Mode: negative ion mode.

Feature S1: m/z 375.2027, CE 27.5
59.014 [10000] (C2H3O2-), 161.025 [750] (C9H5O3-), 61.988 [520], 71.014 [210], 101.025 [200]
Annotation: Composition C18H31O8-; not identified further. Estimated probability 1.00.

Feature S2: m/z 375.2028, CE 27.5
375.203 [10000] (C18H31O8- (precursor)), 59.014 [6382] (C2H3O2-), 71.014 [2571] (C3H3O2-), 89.025 [2209] (C3H5O3-), 101.025 [1550] (C4H5O3-), 213.077 [1060] (C10H13O5-), 195.139 [980] (C12H19O2-), 113.025 [880] (C5H5O3-), 119.035 [760] (C4H7O4-), 169.087 [760] (C9H13O3-), 85.030 [640] (C4H5O2-), 135.046 [420] (C8H7O2-), 213.149 [340] (C12H21O3-), 161.025 [310] (C9H5O3-), 83.014 [200], 72.993 [190], 95.014 [160], 123.081 [150], 73.030 [140]
Annotation: C18H31O8-; most likely C18H32O8 as [M-H]-. No structure assigned. Estimated probability 0.98.
Chance of each structure for C18H32O8 [M-H]-: O=C(O)CCCCCCCC=CCCOC1OC(CO)C(O)C(O)C1O (0.25); something else (0.75)

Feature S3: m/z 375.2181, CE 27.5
375.218 [10000] (C22H31O5- (precursor)), 59.014 [4700] (C2H3O2-), 315.197 [3831] (C20H27O3-), 179.108 [2159] (C11H15O2-), 357.208 [520] (C22H29O4-), 217.003 [510], 316.200 [470], 178.100 [390], 333.208 [350] (C20H29O4-), 164.084 [280], 174.992 [180], 191.108 [170], 210.090 [160], 297.186 [130], 180.111 [120], 165.092 [100], 358.210 [100]
Annotation: Ion formula probably C22H31O5-. Estimated probability 0.75.

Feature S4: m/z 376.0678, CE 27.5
161.025 [10000] (C9H5O3-), 61.988 [4570], 133.030 [1949] (C8H5O2-), 313.072 [1600], 151.040 [510] (C8H7O3-), 162.028 [510], 123.046 [250], 314.074 [220], 269.082 [200]
Annotation: Formula only (level 4): ion C17H14NO9-; adduct uncertain.

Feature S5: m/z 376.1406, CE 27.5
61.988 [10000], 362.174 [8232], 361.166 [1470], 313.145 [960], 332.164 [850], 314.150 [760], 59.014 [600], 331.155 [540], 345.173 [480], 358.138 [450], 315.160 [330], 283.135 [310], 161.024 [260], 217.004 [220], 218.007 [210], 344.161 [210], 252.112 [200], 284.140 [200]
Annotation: Not annotated.

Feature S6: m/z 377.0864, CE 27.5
135.045 [10000] (C8H7O2-), 161.025 [9878] (C9H5O3-), 341.109 [7710], 197.046 [3860] (C9H9O5-), 377.086 [3840] (C18H17O9- (precursor)), 72.993 [3721] (C2HO3-), 89.025 [3621] (C3H5O3-), 59.014 [3350] (C2H3O2-), 179.036 [2759] (C9H7O4-), 179.056 [1851] (C6H11O6-), 71.014 [1810] (C3H3O2-), 133.030 [1810] (C8H5O2-), 101.025 [1400] (C4H5O3-), 215.033 [1350], 123.045 [1290] (C7H7O2-), 119.035 [1120] (C4H7O4-), 113.025 [780] (C5H5O3-), 359.078 [740] (C18H15O8-), 342.114 [650], 347.078 [620] (C17H15O8-), 134.038 [600], 162.029 [550], 191.020 [520] (C6H7O7-), 137.024 [500] (C7H5O3-), 161.045 [490] (C6H9O5-), 85.029 [480] (C4H5O2-), 316.992 [480], 114.123 [360]
Annotation: Composition C18H17O9-; not identified further. Estimated probability 0.99.

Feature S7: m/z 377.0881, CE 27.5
161.025 [10000] (C9H5O3-), 135.045 [2900] (C8H7O2-), 197.046 [2469] (C9H9O5-), 133.030 [1880] (C8H5O2-), 72.993 [1730] (C2HO3-), 179.035 [1479] (C9H7O4-), 123.045 [810] (C7H7O2-), 137.025 [700] (C7H5O3-), 359.078 [590] (C18H15O8-), 162.028 [430]
Annotation: C18H17O9-; most likely C18H18O9 as [M-H]-. No structure assigned. Estimated probability 0.87.

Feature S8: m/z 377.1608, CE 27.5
377.161 [10000] (C20H25O7- (precursor)), 285.150 [8350] (C18H21O3-), 333.171 [4380] (C19H25O5-), 135.045 [2900] (C8H7O2-), 315.160 [2090] (C19H23O4-), 213.092 [1860] (C14H13O2-), 229.123 [1000] (C15H17O2-), 286.153 [890], 257.130 [660], 334.175 [600], 243.066 [370] (C14H11O4-), 316.164 [320], 227.108 [290], 133.030 [280], 179.036 [280], 228.043 [250], 253.123 [220], 134.037 [210], 267.139 [210], 161.025 [200], 251.108 [200], 136.048 [190], 215.108 [190], 200.084 [180], 227.082 [170], 287.165 [170]
Annotation: C20H25O7-; most likely C20H26O7 as [M-H]-. No structure assigned. Estimated probability 0.98.
